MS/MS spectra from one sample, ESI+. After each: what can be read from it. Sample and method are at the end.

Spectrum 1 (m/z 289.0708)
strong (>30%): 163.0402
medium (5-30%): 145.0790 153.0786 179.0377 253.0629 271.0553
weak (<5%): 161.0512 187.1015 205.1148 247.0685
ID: Ion formula C15H13O6+; adduct and structure open. (p = 0.97). Observed at 26.1 min. Energy setting: 35.

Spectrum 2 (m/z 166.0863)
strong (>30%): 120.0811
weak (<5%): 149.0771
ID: Ion formula C9H12NO2+; adduct and structure open. (p = 1.00). Observed at 14.5 min. Energy setting: 35.

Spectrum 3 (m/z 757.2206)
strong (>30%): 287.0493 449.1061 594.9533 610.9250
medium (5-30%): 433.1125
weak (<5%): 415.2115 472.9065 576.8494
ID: Ion formula C33H41O20+; adduct and structure open. (p = 0.92). Observed at 17.3 min. Energy setting: 35.

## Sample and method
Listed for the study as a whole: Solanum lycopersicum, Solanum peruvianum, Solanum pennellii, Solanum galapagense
Mass spectrometer: LTQ-FT (Thermo Fisher Scientific)
Sample: organism: Solanum lycopersicum; cultivar: Micro-Tom; tissue: fruit
Data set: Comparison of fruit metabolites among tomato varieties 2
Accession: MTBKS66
